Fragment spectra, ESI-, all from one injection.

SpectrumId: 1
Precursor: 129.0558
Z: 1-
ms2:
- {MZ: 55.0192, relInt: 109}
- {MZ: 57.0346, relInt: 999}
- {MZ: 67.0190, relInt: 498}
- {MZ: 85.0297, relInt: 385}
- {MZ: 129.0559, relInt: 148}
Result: Ion formula C6H9O3-; adduct and structure open. RT = 129 s CE 30.
Fragment ions: 55.0192 C3H3O- (C3H6O2 lost) | 57.0346 C3H5O- (C3H4O2 lost) | 67.0190 C4H3O- (C2H6O2 lost) | 85.0297 C4H5O2- (C2H4O lost) | 129.0559 precursor

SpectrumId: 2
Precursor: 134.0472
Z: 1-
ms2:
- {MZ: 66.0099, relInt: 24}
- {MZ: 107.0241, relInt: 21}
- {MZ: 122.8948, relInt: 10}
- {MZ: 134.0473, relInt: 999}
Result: Ion formula C5H4N5-; adduct and structure open. RT = 130 s CE 10.

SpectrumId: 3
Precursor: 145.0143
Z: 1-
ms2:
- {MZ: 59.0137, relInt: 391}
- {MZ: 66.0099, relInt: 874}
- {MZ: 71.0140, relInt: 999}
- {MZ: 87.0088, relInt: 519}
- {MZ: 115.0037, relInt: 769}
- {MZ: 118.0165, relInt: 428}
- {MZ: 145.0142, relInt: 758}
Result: Ion formula C5H5O5-; adduct and structure open. RT = 130 s CE 40.
Fragment ions: 59.0137 C2H3O2- (C3H2O3 lost) | 71.0140 C3H3O2- (C2H2O3 lost) | 87.0088 C3H3O3- (C2H2O2 lost) | 115.0037 C4H3O4- (CH2O lost) | 145.0142 precursor

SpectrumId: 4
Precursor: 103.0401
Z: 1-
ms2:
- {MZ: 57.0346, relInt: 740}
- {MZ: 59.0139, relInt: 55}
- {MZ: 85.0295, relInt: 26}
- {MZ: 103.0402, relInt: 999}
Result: Ion formula C4H7O3-; adduct and structure open. RT = 133 s CE 40.
Fragment ions: 57.0346 C3H5O- (CH2O2 lost) | 59.0139 C2H3O2- (C2H4O lost) | 103.0402 precursor

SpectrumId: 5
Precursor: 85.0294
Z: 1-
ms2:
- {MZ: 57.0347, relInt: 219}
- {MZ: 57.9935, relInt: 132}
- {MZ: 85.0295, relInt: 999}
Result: C4H5O2-; most likely C4H6O2 as [M-H]-. No structure assigned. RT = 133 s CE 10.
Fragment ions: 57.0347 C3H5O- (CO lost) | 85.0295 precursor
Chance of each structure for C4H6O2 [M-H]-: Methacrylic acid, C=C(C)C(=O)O 0.19 | Crotonic acid, CC=CC(=O)O 0.15 | Cyclopropane carboxylic acid, O=C(O)C1CC1 0.10 | CC(=O)C(C)=O 0.03 | not listed 0.53

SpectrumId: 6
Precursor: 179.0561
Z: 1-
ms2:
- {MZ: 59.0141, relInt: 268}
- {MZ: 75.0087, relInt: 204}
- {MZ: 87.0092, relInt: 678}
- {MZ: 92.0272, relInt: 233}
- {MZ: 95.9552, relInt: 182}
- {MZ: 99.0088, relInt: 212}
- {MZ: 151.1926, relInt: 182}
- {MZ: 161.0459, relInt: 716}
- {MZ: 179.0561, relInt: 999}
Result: C6H11O6-; most likely C6H12O6 as [M-H]-. No structure assigned. RT = 133 s CE 30.
Fragment ions: 59.0141 C2H3O2- | 75.0087 C2H3O3- | 87.0092 C3H3O3- (C3H8O3 lost) | 99.0088 C4H3O3- (C2H8O3 lost) | 161.0459 C6H9O5- (H2O lost) | 179.0561 precursor
Chance of each structure for C6H12O6 [M-H]-: 2,3,4,5-tetrahydroxyhexanoic acid, CC(O)C(O)C(O)C(O)C(=O)O 0.33 | myo-Inositol, OC1C(O)C(O)C(O)C(O)C1O 0.20 | not listed 0.47

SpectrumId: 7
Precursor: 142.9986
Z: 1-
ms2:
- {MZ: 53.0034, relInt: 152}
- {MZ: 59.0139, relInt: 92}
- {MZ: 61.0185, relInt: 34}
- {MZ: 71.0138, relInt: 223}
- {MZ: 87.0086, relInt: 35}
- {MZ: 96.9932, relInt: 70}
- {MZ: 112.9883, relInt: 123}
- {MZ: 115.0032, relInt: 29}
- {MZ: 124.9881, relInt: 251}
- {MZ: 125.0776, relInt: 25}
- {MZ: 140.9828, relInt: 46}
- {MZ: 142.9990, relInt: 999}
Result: Ion formula C5H3O5-; adduct and structure open. RT = 134 s CE 40.
Fragment ions: 53.0034 C3HO- (C2H2O4 lost) | 59.0139 C2H3O2- (C3O3 lost) | 71.0138 C3H3O2- (C2O3 lost) | 87.0086 C3H3O3- (C2O2 lost) | 96.9932 C4HO3- (CH2O2 lost) | 112.9883 C4HO4- (CH2O lost) | 115.0032 C4H3O4- (CO lost) | 142.9990 precursor

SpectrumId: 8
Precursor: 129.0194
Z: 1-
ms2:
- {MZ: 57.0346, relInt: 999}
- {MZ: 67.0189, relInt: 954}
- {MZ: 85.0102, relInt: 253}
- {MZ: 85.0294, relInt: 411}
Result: Ion formula C5H5O4-; adduct and structure open. RT = 135 s CE 50.
Fragment ions: 57.0346 C3H5O- (C2O3 lost) | 67.0189 C4H3O- (CH2O3 lost) | 85.0294 C4H5O2- (CO2 lost)

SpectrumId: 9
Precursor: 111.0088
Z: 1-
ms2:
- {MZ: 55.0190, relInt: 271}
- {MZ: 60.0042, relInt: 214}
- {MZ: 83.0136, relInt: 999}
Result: C5H3O3-; most likely C5H4O3 as [M-H]-. No structure assigned. RT = 135 s CE 30.
Fragment ions: 55.0190 C3H3O- (C2O2 lost) | 83.0136 C4H3O2- (CO lost)
Chance of each structure for C5H4O3 [M-H]-: 3-hydroxy-2H-pyran-2-one, O=c1occcc1O 0.36 | 3-Hydroxy-4H-pyran-4-one, O=c1ccocc1O 0.12 | 5-hydroxyfuran-3-carbaldehyde, O=Cc1coc(O)c1 0.07 | not listed 0.45

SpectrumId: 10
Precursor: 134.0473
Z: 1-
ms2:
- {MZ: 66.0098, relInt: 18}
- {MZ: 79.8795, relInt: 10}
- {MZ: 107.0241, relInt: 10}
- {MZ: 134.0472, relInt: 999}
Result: Ion formula C5H4N5-; adduct and structure open. RT = 135 s CE 10.

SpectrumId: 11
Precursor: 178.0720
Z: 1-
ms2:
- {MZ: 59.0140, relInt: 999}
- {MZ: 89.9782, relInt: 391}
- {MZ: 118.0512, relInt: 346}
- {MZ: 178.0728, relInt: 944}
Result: Ion formula C6H12NO5-; adduct and structure open. RT = 135 s CE 30.
Fragment ions: 59.0140 C2H3O2- | 118.0512 C4H8NO3- (C2H4O2 lost) | 178.0728 precursor

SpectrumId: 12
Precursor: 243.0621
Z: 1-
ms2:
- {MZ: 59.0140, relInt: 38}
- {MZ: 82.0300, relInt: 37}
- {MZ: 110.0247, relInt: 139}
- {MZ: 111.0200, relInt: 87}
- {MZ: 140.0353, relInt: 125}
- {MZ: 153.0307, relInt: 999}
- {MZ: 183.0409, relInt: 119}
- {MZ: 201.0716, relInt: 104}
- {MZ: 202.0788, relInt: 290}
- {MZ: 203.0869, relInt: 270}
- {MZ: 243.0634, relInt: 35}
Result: Formula C9H12N2O6, ion [M-H]-. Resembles Pseudouridine (c1(O)nc(O)ncc1C1OC(CO)C(O)C1O) but not peak for peak; possibly an isomer. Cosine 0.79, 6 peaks. RT = 136 s CE 60.
Fragment ions: 110.0247 C5H4NO2- | 111.0200 C4H3N2O2- | 140.0353 C6H6NO3- | 153.0307 C6H5N2O3- (C3H6O3 lost) | 183.0409 C7H7N2O4- (C2H4O2 lost) | 243.0634 precursor

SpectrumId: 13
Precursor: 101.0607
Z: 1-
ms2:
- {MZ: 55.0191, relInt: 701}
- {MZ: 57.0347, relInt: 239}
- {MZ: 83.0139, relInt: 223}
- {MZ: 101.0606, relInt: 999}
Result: C5H9O2-; most likely C5H10O2 as [M-H]-. No structure assigned. RT = 138 s CE 50.
Fragment ions: 55.0191 C3H3O- (C2H6O lost) | 57.0347 C3H5O- (C2H4O lost) | 101.0606 precursor
Chance of each structure for C5H10O2 [M-H]-: 2-methylbutanoate, CCC(C)C(=O)O 0.15 | Pivalic acid, CC(C)(C)C(=O)O 0.15 | Ethyl propionate, CCOC(=O)CC 0.08 | not listed 0.62

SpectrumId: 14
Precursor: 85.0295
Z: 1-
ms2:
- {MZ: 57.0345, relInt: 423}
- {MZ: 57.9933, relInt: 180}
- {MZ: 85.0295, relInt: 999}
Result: C4H5O2-; most likely C4H6O2 as [M-H]-. No structure assigned. RT = 139 s CE 10.
Fragment ions: 57.0345 C3H5O- (CO lost) | 85.0295 precursor
Chance of each structure for C4H6O2 [M-H]-: Methacrylic acid, C=C(C)C(=O)O 0.19 | Crotonic acid, CC=CC(=O)O 0.15 | Cyclopropane carboxylic acid, O=C(O)C1CC1 0.10 | CC(=O)C(C)=O 0.03 | not listed 0.53

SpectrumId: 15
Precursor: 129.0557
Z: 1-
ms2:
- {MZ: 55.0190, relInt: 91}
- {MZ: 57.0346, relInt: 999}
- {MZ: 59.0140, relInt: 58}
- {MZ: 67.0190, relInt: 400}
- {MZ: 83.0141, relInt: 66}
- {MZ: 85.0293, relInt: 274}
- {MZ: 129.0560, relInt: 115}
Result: Ion formula C6H9O3-; adduct and structure open. RT = 140 s CE 30.
Fragment ions: 55.0190 C3H3O- (C3H6O2 lost) | 57.0346 C3H5O- (C3H4O2 lost) | 59.0140 C2H3O2- (C4H6O lost) | 67.0190 C4H3O- (C2H6O2 lost) | 83.0141 C4H3O2- (C2H6O lost) | 85.0293 C4H5O2- (C2H4O lost) | 129.0560 precursor

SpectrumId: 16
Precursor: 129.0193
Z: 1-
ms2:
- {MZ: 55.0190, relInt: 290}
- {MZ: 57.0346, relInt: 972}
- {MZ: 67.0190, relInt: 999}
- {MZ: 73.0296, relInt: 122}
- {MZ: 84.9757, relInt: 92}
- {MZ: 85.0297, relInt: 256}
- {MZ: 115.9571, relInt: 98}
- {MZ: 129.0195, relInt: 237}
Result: Ion formula C5H5O4-; adduct and structure open. RT = 140 s CE 50.
Fragment ions: 55.0190 C3H3O- (C2H2O3 lost) | 57.0346 C3H5O- (C2O3 lost) | 67.0190 C4H3O- (CH2O3 lost) | 73.0296 C3H5O2- (C2O2 lost) | 85.0297 C4H5O2- (CO2 lost) | 129.0195 precursor

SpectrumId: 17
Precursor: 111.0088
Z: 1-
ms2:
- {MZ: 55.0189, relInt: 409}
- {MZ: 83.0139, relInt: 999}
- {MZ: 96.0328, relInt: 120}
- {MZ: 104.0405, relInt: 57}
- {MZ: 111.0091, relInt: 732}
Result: C5H3O3-; most likely C5H4O3 as [M-H]-. No structure assigned. RT = 140 s CE 30.
Fragment ions: 55.0189 C3H3O- (C2O2 lost) | 83.0139 C4H3O2- (CO lost) | 111.0091 precursor
Chance of each structure for C5H4O3 [M-H]-: 3-hydroxy-2H-pyran-2-one, O=c1occcc1O 0.34 | 3-Hydroxy-4H-pyran-4-one, O=c1ccocc1O 0.05 | not listed 0.61

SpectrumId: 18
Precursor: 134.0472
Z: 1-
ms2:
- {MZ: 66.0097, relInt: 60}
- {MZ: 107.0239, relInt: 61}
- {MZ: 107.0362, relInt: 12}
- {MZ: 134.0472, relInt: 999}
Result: Ion formula C5H4N5-; adduct and structure open. RT = 140 s CE 10.
Fragment ions: 107.0362 C4H3N4- (HCN lost) | 134.0472 precursor

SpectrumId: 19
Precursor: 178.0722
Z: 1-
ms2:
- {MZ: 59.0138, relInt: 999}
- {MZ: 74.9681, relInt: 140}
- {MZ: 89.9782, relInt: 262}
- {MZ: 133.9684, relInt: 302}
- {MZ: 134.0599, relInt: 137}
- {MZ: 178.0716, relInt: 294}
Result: Ion formula C6H12NO5-; adduct and structure open. RT = 141 s CE 30.
Fragment ions: 59.0138 C2H3O2- | 178.0716 precursor
Chance of each structure for C6H13NO5 [M-H]-: Glucosamine, NC1C(O)OC(CO)C(O)C1O 0.16 | Kanosamine, NC(C(O)C=O)C(O)C(O)CO 0.04 | not listed 0.80

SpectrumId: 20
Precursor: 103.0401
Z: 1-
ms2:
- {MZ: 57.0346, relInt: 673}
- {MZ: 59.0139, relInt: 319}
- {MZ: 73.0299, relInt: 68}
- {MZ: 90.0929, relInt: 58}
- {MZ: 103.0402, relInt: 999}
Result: Ion formula C4H7O3-; adduct and structure open. RT = 144 s CE 40.
Fragment ions: 57.0346 C3H5O- (CH2O2 lost) | 59.0139 C2H3O2- (C2H4O lost) | 73.0299 C3H5O2- (CH2O lost) | 103.0402 precursor

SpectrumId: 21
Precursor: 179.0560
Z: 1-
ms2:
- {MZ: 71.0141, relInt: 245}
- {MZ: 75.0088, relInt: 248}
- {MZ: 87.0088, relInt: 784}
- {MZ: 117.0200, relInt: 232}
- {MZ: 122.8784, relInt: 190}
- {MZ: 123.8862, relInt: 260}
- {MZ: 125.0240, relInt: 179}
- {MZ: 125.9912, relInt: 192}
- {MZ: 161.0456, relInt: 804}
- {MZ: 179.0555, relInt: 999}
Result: Ion formula C6H11O6-; adduct and structure open. RT = 144 s CE 30.
Fragment ions: 71.0141 C3H3O2- | 75.0088 C2H3O3- | 87.0088 C3H3O3- (C3H8O3 lost) | 117.0200 C4H5O4- (C2H6O2 lost) | 125.0240 C6H5O3- (3 H2O lost) | 161.0456 C6H9O5- (H2O lost) | 179.0555 precursor

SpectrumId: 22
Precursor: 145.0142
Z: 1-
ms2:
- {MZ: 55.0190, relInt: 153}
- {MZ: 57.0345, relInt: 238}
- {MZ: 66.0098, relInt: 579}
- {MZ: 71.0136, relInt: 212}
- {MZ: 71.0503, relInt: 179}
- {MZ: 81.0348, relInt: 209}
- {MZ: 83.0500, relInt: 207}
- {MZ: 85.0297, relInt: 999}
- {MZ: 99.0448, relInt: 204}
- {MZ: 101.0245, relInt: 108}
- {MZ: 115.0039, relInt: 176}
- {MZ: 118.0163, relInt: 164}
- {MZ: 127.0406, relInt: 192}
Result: Ion formula C5H5O5-; adduct and structure open. RT = 145 s CE 40.
Fragment ions: 55.0190 C3H3O- (C2H2O4 lost) | 57.0345 C3H5O- (C2O4 lost) | 71.0136 C3H3O2- (C2H2O3 lost) | 101.0245 C4H5O3- (CO2 lost) | 115.0039 C4H3O4- (CH2O lost)

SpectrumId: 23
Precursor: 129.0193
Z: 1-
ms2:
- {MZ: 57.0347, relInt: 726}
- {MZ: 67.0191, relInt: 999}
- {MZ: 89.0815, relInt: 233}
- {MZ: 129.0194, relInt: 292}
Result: Ion formula C5H5O4-; adduct and structure open. RT = 146 s CE 50.
Fragment ions: 57.0347 C3H5O- (C2O3 lost) | 67.0191 C4H3O- (CH2O3 lost) | 129.0194 precursor

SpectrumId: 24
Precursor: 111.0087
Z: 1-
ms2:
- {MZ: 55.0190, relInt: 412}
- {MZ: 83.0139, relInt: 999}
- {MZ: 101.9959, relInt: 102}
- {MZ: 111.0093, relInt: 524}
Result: C5H3O3-; most likely C5H4O3 as [M-H]-. No structure assigned. RT = 146 s CE 30.
Fragment ions: 55.0190 C3H3O- (C2O2 lost) | 83.0139 C4H3O2- (CO lost) | 111.0093 precursor
Chance of each structure for C5H4O3 [M-H]-: 3-hydroxy-2H-pyran-2-one, O=c1occcc1O 0.34 | 3-Hydroxy-4H-pyran-4-one, O=c1ccocc1O 0.06 | 3-hydroxyfuran-2-carbaldehyde, O=Cc1occc1O 0.04 | not listed 0.56

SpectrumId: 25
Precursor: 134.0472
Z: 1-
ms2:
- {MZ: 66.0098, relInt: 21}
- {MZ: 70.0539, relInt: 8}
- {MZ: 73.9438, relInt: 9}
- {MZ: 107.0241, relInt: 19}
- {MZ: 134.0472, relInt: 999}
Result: Ion formula C5H4N5-; adduct and structure open. RT = 146 s CE 10.

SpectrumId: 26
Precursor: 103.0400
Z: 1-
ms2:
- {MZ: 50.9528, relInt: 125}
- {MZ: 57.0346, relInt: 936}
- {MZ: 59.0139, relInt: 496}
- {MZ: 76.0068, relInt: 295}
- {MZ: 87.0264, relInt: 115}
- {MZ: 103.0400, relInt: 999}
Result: Ion formula C4H7O3-; adduct and structure open. RT = 149 s CE 40.
Fragment ions: 57.0346 C3H5O- (CH2O2 lost) | 59.0139 C2H3O2- (C2H4O lost) | 103.0400 precursor

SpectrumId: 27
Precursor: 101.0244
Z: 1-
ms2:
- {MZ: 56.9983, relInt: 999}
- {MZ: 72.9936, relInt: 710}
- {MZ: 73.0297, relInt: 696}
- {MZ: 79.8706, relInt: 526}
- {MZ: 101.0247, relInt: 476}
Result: Ion formula C4H5O3-; adduct and structure open. RT = 149 s CE 40.
Fragment ions: 56.9983 C2HO2- (C2H4O lost) | 72.9936 C2HO3- (C2H4 lost) | 73.0297 C3H5O2- (CO lost) | 101.0247 precursor

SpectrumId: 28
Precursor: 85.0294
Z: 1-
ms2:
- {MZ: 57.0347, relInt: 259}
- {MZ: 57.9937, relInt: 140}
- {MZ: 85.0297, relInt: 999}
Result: C4H5O2-; most likely C4H6O2 as [M-H]-. No structure assigned. RT = 150 s CE 10.
Fragment ions: 57.0347 C3H5O- (CO lost) | 85.0297 precursor
Chance of each structure for C4H6O2 [M-H]-: Methacrylic acid, C=C(C)C(=O)O 0.39 | Crotonic acid, CC=CC(=O)O 0.15 | Cyclopropane carboxylic acid, O=C(O)C1CC1 0.10 | CC(=O)C(C)=O 0.03 | not listed 0.33

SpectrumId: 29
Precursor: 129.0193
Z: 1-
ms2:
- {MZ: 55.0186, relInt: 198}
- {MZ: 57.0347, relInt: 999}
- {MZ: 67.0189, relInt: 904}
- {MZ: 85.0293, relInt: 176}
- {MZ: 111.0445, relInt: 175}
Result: Ion formula C5H5O4-; adduct and structure open. RT = 151 s CE 50.
Fragment ions: 55.0186 C3H3O- (C2H2O3 lost) | 57.0347 C3H5O- (C2O3 lost) | 67.0189 C4H3O- (CH2O3 lost) | 85.0293 C4H5O2- (CO2 lost)

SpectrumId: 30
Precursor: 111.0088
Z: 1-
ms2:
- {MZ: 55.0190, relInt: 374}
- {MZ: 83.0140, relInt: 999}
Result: C5H3O3-; most likely C5H4O3 as [M-H]-. No structure assigned. RT = 151 s CE 30.
Fragment ions: 55.0190 C3H3O- (C2O2 lost) | 83.0140 C4H3O2- (CO lost)
Chance of each structure for C5H4O3 [M-H]-: 3-hydroxy-2H-pyran-2-one, O=c1occcc1O 0.13 | 2-hydroxyfuran-3-carbaldehyde, O=Cc1ccoc1O 0.06 | 5-hydroxyfuran-2-carbaldehyde, O=Cc1ccc(O)o1 0.06 | 3-hydroxyfuran-2-carbaldehyde, O=Cc1occc1O 0.04 | 5-hydroxycyclopent-3-ene-1,2-dione, O=C1C=CC(O)C1=O (in silico) 0.04 | not listed 0.67

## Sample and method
Mass spectrometer: Thermo Orbitrap Exploris 120
Preparation in this study: Colon (25 mg) homogenised in cold 80% methanol, dried, reconstituted; HILIC ( Premier ZHILIC) on Orbitrap Exploris 120, negative ESI, m/z 70-1050, pooled QC runs.
Run type: pooled QC
This injection: material: Colon; chromatography: HILIC; Premier ZHILIC column (2.1 × 100 mm, 1.7 μm)
Study: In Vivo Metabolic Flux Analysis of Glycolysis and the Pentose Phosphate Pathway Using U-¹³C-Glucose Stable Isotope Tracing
